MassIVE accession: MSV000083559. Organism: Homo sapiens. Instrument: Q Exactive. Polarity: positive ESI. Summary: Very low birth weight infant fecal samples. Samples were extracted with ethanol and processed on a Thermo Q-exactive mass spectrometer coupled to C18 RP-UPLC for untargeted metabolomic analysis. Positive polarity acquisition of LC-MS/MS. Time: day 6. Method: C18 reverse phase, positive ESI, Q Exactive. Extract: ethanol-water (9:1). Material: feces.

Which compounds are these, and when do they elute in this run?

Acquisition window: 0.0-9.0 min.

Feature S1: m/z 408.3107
354.280(100.0) C24H36NO+ (loss of 3 H2O) | 337.252(66.6) C24H33O+ (loss of H9NO3) | 319.242(35.3) C24H31+ (loss of H11NO4) | 355.283(28.3) | 100.076(22.7) C5H10NO+ | 209.133(22.0) C16H17+ | 227.144(18.6) | 107.086(17.7) C8H11+ | 372.290(17.6) C24H38NO2+ (loss of 2 H2O) | 338.255(17.2) | 95.086(16.2) C7H11+ | 213.164(15.3) C16H21+ | 125.096(14.2) C8H13O+ | 109.101(13.3) C8H13+ | 81.070(12.6) C6H9+ | 159.117(12.6) C12H15+ | 109.065(11.9) C7H9O+ | 133.101(11.7) C10H13+ | 123.080(11.7) C8H11O+ | 99.044(11.0) C5H7O2+ | 119.086(11.0) C9H11+ | 199.148(11.0) C15H19+ | 85.065(10.9) C5H9O+ | 149.096(10.0) C10H13O+ | 93.070(10.0) C7H9+ | 227.179(9.8) | 121.101(9.3) C9H13+ | 97.065(8.9) C6H9O+ | 145.101(8.8) C11H13+ | 320.245(8.5) | 147.117(8.4) C11H15+ | 135.117(7.6) C10H15+ | 163.112(7.6) C11H15O+ | 211.149(7.6) C16H19+ | 83.086(7.5) C6H11+ | 105.070(7.0) C8H9+
Assignment: Likely formula C24H41NO4 ([M+H]+, ion C24H42NO4+). Class: Steroids and steroid derivatives. Retention 3.0 min.
Structure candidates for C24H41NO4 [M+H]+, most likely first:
CC(CCC(N)=O)C1CCC2C3C(O)CC4CC(O)CCC4(C)C3CC(O)C12C (0.45)
CC(CCC(=O)O)C1CCC2C3C(O)CC4CC(N)CCC4(C)C3CC(O)C12C (0.05)
not listed (0.50)

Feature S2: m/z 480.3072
339.290(100.0) C21H39O3+ | 308.294(46.0) C20H38NO+ | 62.061(35.6) C2H8NO+ | 95.086(30.3) C7H11+ | 340.294(23.5) | 81.070(22.6) C6H9+ | 107.086(19.1) C8H11+ | 109.101(17.5) C8H13+ | 93.070(16.7) C7H9+ | 104.107(15.7) C5H14NO+ | 69.070(14.6) C5H9+ | 83.086(13.9) C6H11+ | 71.086(13.5) C5H11+ | 125.096(13.4) C8H13O+ | 121.101(13.0) C9H13+ | 67.055(12.9) C5H7+ | 89.060(12.3) C4H9O2+ | 97.101(11.8) C7H13+ | 135.117(11.6) C10H15+ | 57.070(11.5) C4H9+ | 155.010(11.1) C3H8O5P+ | 309.300(11.1) | 165.092(10.2) C10H13O2+ | 55.055(8.7) C4H7+ | 149.133(8.6) C11H17+ | 85.065(8.6) C5H9O+ | 133.101(7.6) C10H13+ | 447.345(7.0) | 71.049(6.9) C4H7O+ | 123.117(6.9) C9H15+ | 86.097(6.6) C5H12N+ | 119.085(6.6) C9H11+ | 135.081(6.6) C9H11O+ | 85.101(6.4) C6H13+ | 133.086(6.4) C6H13O3+ | 123.080(6.2) C8H11O+
Assignment: Composition C23H47NO7P+; not identified further. Class: Glycerophospholipids. Retention 4.1 min.

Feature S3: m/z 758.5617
184.073(100.0) C5H15NO4P+ | 283.263(18.2) C18H35O2+ | 86.097(12.8) C5H12N+ | 89.060(4.7)
Assignment: [M+H]+ of PC 34:2, C42H80NO8P. Retention 5.2 min.

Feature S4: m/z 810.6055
184.073(100.0) C5H15NO4P+ | 86.097(15.3) C5H12N+ | 146.982(12.9)
Assignment: Likely formula C46H84NO8P ([M+H]+, ion C46H85NO8P+). Class: Glycerophospholipids. Retention 5.3 min.

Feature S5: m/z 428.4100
62.060(100.0) C2H8NO+ | 428.409(29.9) precursor | 81.070(17.0) C6H9+ | 411.363(16.7) | 95.086(12.9) C7H11+ | 393.354(11.5) | 57.070(11.5) C4H9+ | 97.101(10.1) C7H13+ | 71.086(9.7) C5H11+ | 109.102(9.3) C8H13+ | 145.102(8.1) C11H13+ | 69.070(6.0) C5H9+ | 85.101(5.7) C6H13+ | 83.086(5.7) C6H11+ | 105.070(5.5) C8H9+ | 410.399(5.3) C26H52NO2+ (loss of H2O) | 111.117(5.1) C8H15+ | 119.085(4.8) C9H11+ | 161.133(4.6) C12H17+ | 147.117(4.5) C11H15+ | 135.116(4.3) C10H15+ | 123.117(4.1) C9H15+
Assignment: Likely formula C26H53NO3 ([M+H]+, ion C26H54NO3+). Retention 6.0 min.

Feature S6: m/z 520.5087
264.269(100.0) C18H34N+ | 265.272(17.3) | 282.279(11.3) C18H36NO+ | 252.269(10.3) C17H34N+ | 82.065(4.6) C5H8N+
Assignment: Composition C34H66NO2+; not identified further. Class: Sphingolipids. Retention 7.0 min.

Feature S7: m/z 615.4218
615.424(100.0) precursor | 203.052(53.5) C6H12NaO6+ | 89.060(18.5) | 317.171(16.4) C17H26NaO4+ | 59.050(13.0) C3H7O+ | 133.086(11.7) | 87.044(10.3) C4H7O2+ | 71.086(8.1) C5H11+ | 81.070(7.4) C6H9+ | 95.086(7.2) C7H11+ | 57.070(7.2) C4H9+ | 117.091(6.6) C6H13O2+ | 204.056(5.0) | 85.101(4.3) C6H13+ | 71.050(4.1) C4H7O+ | 104.107(2.4) | 121.101(2.4) C9H13+ | 99.044(2.4) C5H7O2+ | 69.070(2.3) C5H9+ | 107.085(2.3) C8H11+ | 95.049(2.3) C6H7O+ | 73.029(2.2) C3H5O2+ | 318.176(2.2)
Assignment: Likely formula C35H60O7 ([M+Na]+, ion C35H60NaO7+). Class: Steroids and steroid derivatives. Retention 5.2 min.

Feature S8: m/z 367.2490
275.200(100.0) C18H27O2+ (loss of C3H8O3) | 99.044(69.1) C5H7O2+ | 57.034(36.6) C3H5O+ | 180.990(36.4) | 149.096(35.1) C10H13O+ | 107.086(34.4) C8H11+ | 95.086(31.9) C7H11+ | 81.070(30.3) C6H9+ | 349.239(29.3) | 93.070(28.3) C7H9+ | 133.101(27.6) C10H13+ | 99.081(25.6) C6H11O+ | 119.086(25.2) C9H11+ | 276.203(24.7) | 147.117(24.5) C11H15+ | 67.055(23.5) C5H7+ | 105.070(23.3) C8H9+ | 163.112(23.2) C11H15O+ | 79.054(23.1) C6H7+ | 107.049(22.7) C7H7O+ | 137.096(22.7) C9H13O+ | 109.101(22.2) C8H13+ | 121.101(21.7) C9H13+ | 55.055(20.5) C4H7+ | 71.050(20.2) C4H7O+ | 177.128(20.1) C12H17O+ | 125.096(19.9) | 71.086(18.7) | 151.112(18.3) C10H15O+ | 173.133(17.0) C13H17+ | 145.101(16.9) C11H13+ | 138.055(16.9) | 95.049(16.8) C6H7O+ | 91.054(16.8) C7H7+ | 85.065(16.5) C5H9O+ | 123.081(16.5) C8H11O+
Assignment: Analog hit: MG 18:3 | [M+H]+ | delta +13.9793 | +O -H2. So [M+H]+ of C21H34O5. The scaffold is a hypothesis. Retention 3.3 min.

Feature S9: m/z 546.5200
264.268(100.0) C18H34N+ | 262.253(42.3) C18H32N+ | 265.272(16.1) | 252.268(10.9) C17H34N+ | 282.278(9.6) C18H36NO+ | 82.065(6.1) C5H8N+ | 263.257(6.0) | 280.263(4.3) C18H34NO+
Assignment: Composition C36H68NO2+; not identified further. Class: Sphingolipids. Retention 7.0 min.

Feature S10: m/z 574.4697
60.045(100.0) C2H6NO+ | 154.086(95.1) C8H12NO2+ | 556.457(93.3) C32H62NO6+ (loss of H2O) | 172.097(64.3) C8H14NO3+ | 137.060(39.4) C8H9O2+ | 557.460(33.2) | 101.071(33.1) | 136.076(28.5) C8H10NO+ | 538.446(27.3) C32H60NO5+ (loss of 2 H2O) | 142.086(26.4) C7H12NO2+ | 190.107(23.6) C8H16NO4+ | 71.086(23.5) C5H11+ | 81.070(20.2) C6H9+ | 89.060(17.0) | 111.080(15.9) C7H11O+ | 155.070(14.6) C8H11O3+ | 57.070(13.7) C4H9+ | 95.049(11.4) C6H7O+ | 109.065(11.2) C7H9O+ | 85.101(10.8) C6H13+ | 83.086(9.6) C6H11+ | 67.055(9.4) C5H7+ | 59.061(9.1) | 133.086(9.1) | 108.081(8.8) C7H10N+ | 94.065(8.3) C6H8N+ | 69.070(8.1) C5H9+ | 539.450(7.8) | 93.070(7.8) C7H9+ | 97.101(7.5) C7H13+ | 155.090(6.9) | 109.101(6.7) C8H13+ | 113.060(6.1) C6H9O2+ | 124.076(6.0) C7H10NO+ | 79.055(5.8) C6H7+ | 209.117(5.6) C12H17O3+
Assignment: Formula only (level 4): C32H63NO7, [M+H]+. Retention 5.5 min.

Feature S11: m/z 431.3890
311.294(100.0) C20H39O2+ | 89.060(53.9) | 395.367(42.6) C29H47+ (loss of 2 H2O) | 413.379(40.8) C29H49O+ (loss of H2O) | 133.086(33.3) | 159.117(33.1) C12H15+ | 312.298(32.9) | 95.086(25.5) C7H11+ | 81.070(24.3) C6H9+ | 69.070(22.8) C5H9+ | 57.070(22.7) C4H9+ | 71.086(20.4) C5H11+ | 133.101(18.7) C10H13+ | 85.101(16.7) C6H13+ | 109.101(16.4) C8H13+ | 414.381(16.2) | 105.070(15.8) C8H9+ | 83.086(15.7) C6H11+ | 147.117(15.2) C11H15+ | 107.086(14.6) C8H11+ | 97.101(14.3) C7H13+ | 161.133(13.6) C12H17+ | 213.164(13.6) C16H21+ | 135.117(13.4) C10H15+ | 396.371(13.3) | 201.164(13.2) C15H21+ | 121.101(12.7) C9H13+ | 145.101(12.5) C11H13+ | 173.133(11.9) C13H17+ | 187.148(11.7) C14H19+ | 119.086(11.7) C9H11+ | 111.117(10.6) C8H15+ | 149.133(10.6) C11H17+ | 431.395(10.4) | 123.117(9.8) C9H15+ | 93.070(9.1) C7H9+
Assignment: Likely formula C29H50O2 ([M+H]+, ion C29H51O2+). Class: Steroids and steroid derivatives. Retention 4.8 min.
Structure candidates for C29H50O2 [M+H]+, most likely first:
Ikshusterol, CCC(CCC(C)C1CCC2C3C(O)C=C4CC(O)CCC4(C)C3CCC12C)C(C)C (0.18)
Stigmast-4-ene-3,6-diol, CCC(CCC(C)C1CCC2C3CC(O)C4=CC(O)CCC4(C)C3CCC12C)C(C)C (0.09)
CCC(CCC(C)C1CCC2C3C=CC4(O)CC(O)CCC4(C)C3CCC12C)C(C)C (0.08)
24-Ethylcholest-14-ene-3,16-diol, CCC(CCC(C)C1C(O)C=C2C3CCC4CC(O)CCC4(C)C3CCC21C)C(C)C (0.04)
not listed (0.61)

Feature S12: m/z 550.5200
262.253(100.0) C18H32N+ | 250.253(64.4) C17H32N+ | 264.269(40.0) C18H34N+ | 248.237(28.7) C17H30N+ | 263.256(12.9) | 142.938(11.9) | 251.256(8.7) | 82.065(8.0) C5H8N+ | 95.086(6.2) C7H11+ | 236.238(6.2) C16H30N+ | 93.069(4.9) C7H9+
Assignment: Likely formula C35H67NO3 ([M+H]+, ion C35H68NO3+). Retention 6.8 min.
